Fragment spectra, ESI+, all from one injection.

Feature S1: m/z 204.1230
50-100%: [158.1173 [C8H16NO2+ (CH2O2 lost)]]
15-50%: [159.1209; 186.1115 [C9H16NO3+ (H2O lost)]; 204.1245 [C9H18NO4+ (precursor)]]
0-15%: [117.0535; 120.0819; 125.0958 [C8H13O+ (CH5NO3 lost)]; 130.0840; 132.1066; 153.0067; 158.0419; 162.0064; 163.1104; 172.1258; 185.1190; 186.9602; 194.0668; 197.0220]
Annotation: Composition C9H18NO4+; not identified further. Class: Carboxylic acids and derivatives. Confidence 0.98. Elutes at 174 s.

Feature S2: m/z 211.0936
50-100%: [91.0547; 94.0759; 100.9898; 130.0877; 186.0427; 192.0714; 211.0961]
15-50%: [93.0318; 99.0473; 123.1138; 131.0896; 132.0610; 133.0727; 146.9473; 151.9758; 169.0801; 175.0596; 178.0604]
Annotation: Not annotated. Elutes at 197 s.

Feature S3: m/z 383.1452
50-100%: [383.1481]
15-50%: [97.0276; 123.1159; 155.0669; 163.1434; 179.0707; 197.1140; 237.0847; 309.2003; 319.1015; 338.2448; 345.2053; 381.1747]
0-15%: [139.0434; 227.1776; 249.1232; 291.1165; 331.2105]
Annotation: No confident match or formula. Elutes at 218 s.

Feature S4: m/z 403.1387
50-100%: [373.0922 [C19H17O8+ (C2H6 lost)]; 403.1385 [C21H23O8+ (precursor)]]
0-15%: [183.0275; 211.0344; 301.0713 [C16H13O6+]; 312.0609; 327.0861 [C18H15O6+ (C3H8O2 lost)]; 329.0618; 330.0758; 345.0915; 355.0789 [C19H15O7+ (C2H8O lost)]; 358.0646; 372.1282; 374.0896; 375.0704; 387.1079 [C20H19O8+ (CH4 lost)]; 388.1106; 389.1230 [C20H21O8+ (CH2 lost)]]
Annotation: Likely formula C21H22O8 ([M+H]+, ion C21H23O8+). Class: Flavonoids. Confidence 0.94. Elutes at 294 s.
Possible structures for C21H22O8 [M+H]+ (probability): Nobiletin, COc1ccc(-c2cc(=O)c3c(OC)c(OC)c(OC)c(OC)c3o2)cc1OC, p=0.09; Hexamethylquercetagetin, COc1ccc(-c2oc3cc(OC)c(OC)c(OC)c3c(=O)c2OC)cc1OC, p=0.06; COc1ccc(OC)c(-c2cc(=O)c3c(OC)c(OC)c(OC)c(OC)c3o2)c1, p=0.04; not listed, p=0.81

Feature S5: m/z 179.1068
50-100%: [138.0674 [C8H10O2+•]; 164.0831 [C10H12O2+•]; 179.1065 [C11H15O2+ (precursor)]]
15-50%: [123.0430 [C7H7O2+ (C4H8 lost)]; 139.0711; 147.0799 [C10H11O+ (CH4O lost)]; 151.0759 [C9H11O2+ (C2H4 lost)]; 165.0880]
0-15%: [108.0969; 118.0773; 119.0886; 124.0440; 132.0562; 133.1001; 138.1049; 149.0588 [C9H9O2+ (C2H6 lost)]; 150.0684; 163.0730]
Annotation: Likely formula C11H14O2 ([M+H]+, ion C11H15O2+). Class: Benzene and substituted derivatives. Confidence 0.96. Elutes at 300 s.
Possible structures for C11H14O2 [M+H]+ (probability): Methyl eugenol, C=CCc1ccc(OC)c(OC)c1, p=0.50; not listed, p=0.50

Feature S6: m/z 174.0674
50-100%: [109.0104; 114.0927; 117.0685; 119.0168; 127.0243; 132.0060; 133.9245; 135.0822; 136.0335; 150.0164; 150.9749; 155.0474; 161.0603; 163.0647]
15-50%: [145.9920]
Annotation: Unknown. Elutes at 303 s.

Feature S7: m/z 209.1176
50-100%: [168.0781 [C9H12O3+•]; 194.0933 [C11H14O3+•]]
15-50%: [153.0541 [C8H9O3+ (C4H8 lost)]; 169.0799; 178.0957; 181.0853 [C10H13O3+ (C2H4 lost)]; 209.1174 [C12H17O3+ (precursor)]]
0-15%: [104.0634; 107.0742; 125.9823; 130.0377; 134.0744; 135.1192; 164.0766; 166.0612; 179.0648; 183.1040; 195.0976]
Annotation: Composition C12H17O3+; not identified further. Class: Phenol ethers. Confidence 1.00. Elutes at 331 s.
Possible structures for C12H16O3 [M+H]+ (probability): Elemicin, C=CCc1cc(OC)c(OC)c(OC)c1, p=0.23; gamma-Asarone, C=CCc1cc(OC)c(OC)cc1OC, p=0.13; alpha-Asarone, CC=Cc1cc(OC)c(OC)cc1OC, p=0.11; Isoelemicin, CC=Cc1cc(OC)c(OC)c(OC)c1, p=0.10; not listed, p=0.43

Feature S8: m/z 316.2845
50-100%: [316.2852 [C18H38NO3+ (precursor)]]
15-50%: [88.0767 [C4H10NO+]; 106.0863 [C4H12NO2+]; 255.2315 [C16H31O2+ (C2H7NO lost)]]
0-15%: [149.0605; 158.0644; 164.1454; 209.1204; 217.0845; 217.1421; 255.1746; 255.3017; 256.2350; 262.2155; 277.1591; 279.2316; 289.1220; 298.2730 [C18H36NO2+ (H2O lost)]]
Annotation: Likely formula C18H37NO3 ([M+H]+, ion C18H38NO3+). Class: Fatty Acyls. Confidence 0.98. Elutes at 332 s.
Possible structures for C18H37NO3 [M+H]+ (probability): N,N-bis(2-hydroxyethyl)tetradecanamide, CCCCCCCCCCCCCC(=O)N(CCO)CCO, p=0.38; not listed, p=0.62

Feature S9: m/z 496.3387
50-100%: [184.0734 [C5H15NO4P+]; 496.3396 [C24H51NO7P+ (precursor)]]
15-50%: [104.1072 [C5H14NO+]; 236.1520; 254.0957; 479.3413]
0-15%: [167.0797; 207.1441; 219.0856; 297.2458; 313.2707; 331.1488; 362.1895; 403.2689; 461.2711; 478.3283 [C24H49NO6P+ (H2O lost)]; 480.3572; 494.3154]
Annotation: [M+H]+ of LPC 16:0, C24H50NO7P (rule-based lipid annotation). Branching and the place of the chain on the backbone are not determined. Elutes at 366 s.

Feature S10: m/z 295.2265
50-100%: [277.2155 [C18H29O2+ (H2O lost)]]
15-50%: [151.1128 [C10H15O+]; 278.2170; 295.2243 [C18H31O3+ (precursor)]]
0-15%: [95.0534; 97.1008 [C7H13+]; 107.0843; 119.0861 [C9H11+]; 121.1005 [C9H13+]; 123.1180; 133.1015 [C10H13+]; 147.1178 [C11H15+]; 207.1430; 231.2096 [C17H27+ (CH2O2 + H2O lost)]; 241.2012; 249.2236; 259.1998; 260.2072]
Annotation: Composition C18H31O3+; not identified further. Confidence 1.00. Elutes at 383 s.

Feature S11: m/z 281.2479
50-100%: [83.0865 [C6H11+]; 245.2269 [C18H29+ (2 H2O lost)]; 263.2383 [C18H31O+ (H2O lost)]]
15-50%: [97.1023; 109.1000; 111.1165 [C8H15+]; 119.0849 [C9H11+]; 121.1006 [C9H13+]; 123.1181; 137.1325 [C10H17+]; 165.1291; 167.1447; 175.1500; 189.1615; 193.1597 [C13H21O+ (C5H12O lost)]; 207.1750 [C14H23O+ (C4H10O lost)]; 264.2411; 281.2477 [C18H33O2+ (precursor)]]
Annotation: Composition C18H33O2+; not identified further. Class: Fatty Acyls. Confidence 1.00. Elutes at 387 s.

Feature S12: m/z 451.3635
50-100%: [451.3635 [C24H51O7+ (precursor)]]
15-50%: [89.0611; 133.0865; 177.1125; 283.1752 [C12H27O7+]]
0-15%: [85.1011 [C6H13+]; 99.1178 [C7H15+]; 113.1334 [C8H17+]; 169.1968; 195.1209; 213.2204 [C14H29O+]; 221.1391; 239.1480 [C10H23O6+]; 257.2478 [C16H33O2+]; 284.1768; 289.1872; 301.2730 [C18H37O3+]; 407.3355 [C22H47O6+ (C2H4O lost)]]
Annotation: Likely formula C24H50O7 ([M+H]+, ion C24H51O7+). Class: Organooxygen compounds. Confidence 0.98. Elutes at 395 s.
Possible structures for C24H50O7 [M+H]+ (probability): Hexaethylene glycol monododecyl ether, CCCCCCCCCCCCOCCOCCOCCOCCOCCOCCO, p=0.46; not listed, p=0.54

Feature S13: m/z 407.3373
50-100%: [133.0860; 239.1494 [C10H23O6+]; 407.3384 [C22H47O6+ (precursor)]]
15-50%: [89.0603; 177.1135]
0-15%: [85.1019 [C6H13+]; 99.1183; 113.1330 [C8H17+]; 134.0913; 151.0972 [C6H15O4+]; 169.1955 [C12H25+]; 178.1166; 213.2203; 221.1372; 240.1546; 245.1557; 257.2471; 363.3090]
Annotation: Level 3: C22H46O6 | [M+H]+ | Laureth-5 or isomer | CCCCCCCCCCCCOCCOCCOCCOCCOCCO The spectrum does not place double bonds or branches. Belongs to Organic oxygen compounds / Organooxygen compounds. Elutes at 397 s.

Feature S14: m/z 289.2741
50-100%: [107.0712 [C4H11O3+]]
15-50%: [85.1019 [C6H13+]; 89.0598; 99.1173 [C7H15+]; 113.1327 [C8H17+]; 127.1489 [C9H19+]; 289.2737 [C17H37O3+ (precursor)]]
0-15%: [86.1046; 90.0658; 97.1022 [C7H13+]; 100.1220; 108.0737; 111.1171 [C8H15+]; 114.1372; 117.0924; 125.1294; 128.1518; 166.0795]
Annotation: Likely formula C17H36O3 ([M+H]+, ion C17H37O3+). Confidence 0.93. Elutes at 415 s.
Possible structures for C17H36O3 [M+H]+ (probability): 2-(2-tridecoxyethoxy)ethanol, CCCCCCCCCCCCCOCCOCCO, p=0.39; 2-[2-(11-methyldodecoxy)ethoxy]ethanol, CC(C)CCCCCCCCCCOCCOCCO, p=0.04; not listed, p=0.57

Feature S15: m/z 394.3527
50-100%: [377.3263 [C21H45O5+ (NH3 lost)]]
15-50%: [133.0858; 195.1231 [C8H19O5+]; 378.3287]
0-15%: [85.1008 [C6H13+]; 89.0603; 113.1314 [C8H17+]; 127.1493; 151.0968 [C6H15O4+]; 196.1232; 230.1535; 333.3022 [C19H41O4+ (C2H7NO lost)]; 394.3512 [C21H48NO5+ (precursor)]]
Annotation: Likely formula C21H44O5 ([M+NH4]+, ion C21H48NO5+). Class: Organooxygen compounds. Confidence 0.96. Elutes at 415 s.
Possible structures for C21H44O5 [M+NH4]+ (probability): 2-[2-[2-(2-tridecoxyethoxy)ethoxy]ethoxy]ethanol, CCCCCCCCCCCCCOCCOCCOCCOCCO, p=0.24; 2-[2-[2-[2-(11-methyldodecoxy)ethoxy]ethoxy]ethoxy]ethanol, CC(C)CCCCCCCCCCOCCOCCOCCOCCO, p=0.10; CCCCCCCCCC(C)CCOCCOCCOCCOCCO (in silico), p=0.03; not listed, p=0.63

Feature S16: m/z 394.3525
50-100%: [377.3263 [C21H45O5+ (NH3 lost)]]
15-50%: [133.0864; 195.1234 [C8H19O5+]; 378.3314]
0-15%: [85.1021 [C6H13+]; 89.0601; 151.0954; 183.2119 [C13H27+]; 333.2998 [C19H41O4+ (C2H7NO lost)]; 334.3055; 379.3333; 391.7603; 394.3547 [C21H48NO5+ (precursor)]]
Annotation: Likely formula C21H44O5 ([M+NH4]+, ion C21H48NO5+). Class: Organooxygen compounds. Confidence 0.96. Elutes at 419 s.
Possible structures for C21H44O5 [M+NH4]+ (probability): 2-[2-[2-(2-tridecoxyethoxy)ethoxy]ethoxy]ethanol, CCCCCCCCCCCCCOCCOCCOCCOCCO, p=0.24; 2-[2-[2-[2-(11-methyldodecoxy)ethoxy]ethoxy]ethoxy]ethanol, CC(C)CCCCCCCCCCOCCOCCOCCOCCO, p=0.10; CCCCCCCCCC(C)CCOCCOCCOCCOCCO (in silico), p=0.03; not listed, p=0.63

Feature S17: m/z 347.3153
50-100%: [151.0976 [C6H15O4+]]
15-50%: [85.1015 [C6H13+]; 113.1359; 133.0859; 152.1024; 333.2944; 347.3169 [C20H43O4+ (precursor)]]
0-15%: [86.1078; 137.1302; 151.1216; 177.0590; 195.1041; 234.0854; 251.1323; 317.1834; 331.2578; 334.2169; 345.2461]
Annotation: Likely formula C20H42O4 ([M+H]+, ion C20H43O4+). Class: Organooxygen compounds. Confidence 0.92. Elutes at 432 s.
Possible structures for C20H42O4 [M+H]+ (probability): 2-[2-(2-tetradecoxyethoxy)ethoxy]ethanol, CCCCCCCCCCCCCCOCCOCCOCCO, p=0.38; 2-[2-(2-tetradecan-5-yloxyethoxy)ethoxy]ethanol, CCCCCCCCCC(CCCC)OCCOCCOCCO, p=0.05; 1-[2-[2-(2-hexoxyethoxy)ethoxy]ethoxy]octane, CCCCCCCCOCCOCCOCCOCCCCCC, p=0.04; 2-[2-(2-tetradecan-2-yloxyethoxy)ethoxy]ethanol, CCCCCCCCCCCCC(C)OCCOCCOCCO, p=0.03; 2-[2-(2-tetradecan-7-yloxyethoxy)ethoxy]ethanol, CCCCCCCC(CCCCCC)OCCOCCOCCO, p=0.03; not listed, p=0.47

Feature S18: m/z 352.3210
50-100%: [335.2943 [C22H39O2+ (NH3 lost)]; 352.3217 [C22H42NO2+ (precursor)]]
15-50%: [95.0863 [C7H11+]; 109.1028; 336.2975]
0-15%: [81.0707 [C6H9+]; 96.0886; 97.1021 [C7H13+]; 110.1054; 123.1165 [C9H15+]; 135.1177 [C10H15+]; 137.1315 [C10H17+]; 141.1246; 149.1329 [C11H17+]; 169.1565; 187.1488 [C14H19+]; 331.3019; 337.2975]
Annotation: Ion formula probably C22H42NO2+. Confidence 0.85. Elutes at 434 s.

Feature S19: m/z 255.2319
50-100%: [172.0972; 237.2209 [C16H29O+ (H2O lost)]]
15-50%: [95.0864 [C7H11+]; 97.1020 [C7H13+]; 121.1013 [C9H13+]; 125.0975; 135.1165 [C10H15+]; 139.1112 [C9H15O+]; 149.1327; 163.1534; 167.1439 [C11H19O+ (C5H12O lost)]; 195.1733 [C13H23O+ (C3H8O lost)]; 199.1700 [C12H23O2+ (C4H8 lost)]; 212.1353; 219.2104 [C16H27+ (2 H2O lost)]; 238.2207; 255.2306 [C16H31O2+ (precursor)]]
0-15%: [123.1188]
Annotation: Composition C16H31O2+; not identified further. Confidence 1.00. Elutes at 443 s.

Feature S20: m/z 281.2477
50-100%: [97.1021 [C7H13+]; 211.1691 [C13H23O2+ (C5H10 lost)]; 245.2268 [C18H29+ (2 H2O lost)]; 263.2378 [C18H31O+ (H2O lost)]]
15-50%: [83.0843; 95.0863 [C7H11+]; 111.1177 [C8H15+]; 125.1333 [C9H17+]; 139.1122 [C9H15O+]; 147.1170 [C11H15+]; 151.1108 [C10H15O+]; 175.1498; 179.1417; 183.1382 [C11H19O2+ (C7H14 lost)]; 189.1615; 246.2323; 264.2419; 281.2484 [C18H33O2+ (precursor)]]
Annotation: Composition C18H33O2+; not identified further. Class: Fatty Acyls. Confidence 1.00. Elutes at 456 s.

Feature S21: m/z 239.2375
50-100%: [83.0862 [C6H11+]; 85.1013 [C6H13+]; 95.0863 [C7H11+]; 109.1025]
15-50%: [81.0713; 97.1024; 110.1050; 111.1192; 123.1173 [C9H15+]; 137.1358; 221.2276 [C16H29+ (H2O lost)]; 239.2367 [C16H31O+ (precursor)]]
0-15%: [85.0638 [C5H9O+]; 98.1064; 99.1185; 113.0954 [C7H13O+]; 125.1338; 126.1343]
Annotation: Composition C16H31O+; not identified further. Class: Fatty Acyls. Confidence 1.00. Elutes at 472 s.

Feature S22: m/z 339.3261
50-100%: [85.1012 [C6H13+]; 149.1329 [C11H17+]; 303.3047 [C22H39+ (2 H2O lost)]; 321.3151 [C22H41O+ (H2O lost)]]
15-50%: [95.0868; 121.1027; 125.0975; 139.1114 [C9H15O+]; 143.1049; 153.1265 [C10H17O+]; 157.1241; 163.1470; 171.1362; 181.1577 [C12H21O+]; 223.2037; 237.2210 [C16H29O+]; 322.3152; 339.3269 [C22H43O2+ (precursor)]]
Annotation: Composition C22H43O2+; not identified further. Class: Fatty Acyls. Confidence 1.00. Elutes at 473 s.

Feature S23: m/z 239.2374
50-100%: [85.1016 [C6H13+]; 95.0861 [C7H11+]; 109.1016 [C8H13+]]
15-50%: [81.0704 [C6H9+]; 83.0862 [C6H11+]; 97.1000; 99.1178 [C7H15+]; 111.1151; 123.1163 [C9H15+]; 125.1311; 137.1327 [C10H17+]; 223.2038; 239.2367 [C16H31O+ (precursor)]]
0-15%: [86.0592; 110.1117; 127.1475 [C9H19+]; 172.0947; 221.2381]
Annotation: Composition C16H31O+; not identified further. Class: Fatty Acyls. Confidence 1.00. Elutes at 473 s.

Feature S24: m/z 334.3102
50-100%: [317.2821 [C22H37O+ (NH3 lost)]; 334.3105 [C22H40NO+ (precursor)]]
15-50%: [95.0864 [C7H11+]; 109.1013 [C8H13+]; 123.1175 [C9H15+]; 135.1192; 137.1338; 149.1308; 167.1486]
0-15%: [96.0896; 110.1028; 128.1077 [C7H14NO+]; 145.1021 [C11H13+]; 179.1799 [C13H23+]; 210.1882; 222.1852 [C14H24NO+]; 238.2144; 318.2896]
Annotation: Composition C22H40NO+; not identified further. Confidence 0.91. Elutes at 474 s.

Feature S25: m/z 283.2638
50-100%: [247.2419 [C18H31+ (2 H2O lost)]; 265.2536 [C18H33O+ (H2O lost)]]
15-50%: [85.1018 [C6H13+]; 121.1015 [C9H13+]; 149.1332 [C11H17+]; 167.1447; 195.1744 [C13H23O+ (C5H12O lost)]; 199.1696 [C12H23O2+ (C6H12 lost)]; 266.2568; 283.2628 [C18H35O2+ (precursor)]]
0-15%: [95.0857 [C7H11+]; 109.1027; 115.0748 [C6H11O2+]; 135.1165 [C10H15+]; 143.1062 [C8H15O2+]; 153.1270 [C10H17O+]; 177.1635; 181.1586 [C12H21O+]]
Annotation: Composition C18H35O2+; not identified further. Confidence 1.00. Elutes at 480 s.

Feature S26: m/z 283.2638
50-100%: [247.2417 [C18H31+ (2 H2O lost)]; 265.2518 [C18H33O+ (H2O lost)]; 283.2618 [C18H35O2+ (precursor)]]
15-50%: [85.1034; 97.1012 [C7H13+]; 99.1164 [C7H15+]; 111.0809 [C7H11O+]; 111.1151; 121.1019 [C9H13+]; 123.1163 [C9H15+]; 129.0906 [C7H13O2+]; 139.1111 [C9H15O+]; 149.1339; 163.1503; 167.1422 [C11H19O+]; 195.1745 [C13H23O+ (C5H12O lost)]; 209.1911 [C14H25O+ (C4H10O lost)]; 213.1831]
Annotation: Composition C18H35O2+; not identified further. Confidence 1.00. Elutes at 482 s.

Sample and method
Sample origin: Homo sapiens
Mass spectrometer: maXis
Preparation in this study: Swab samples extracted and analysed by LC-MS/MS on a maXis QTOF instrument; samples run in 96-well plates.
Material: skin of right hand
Data set: Amazon skin and environmental samples
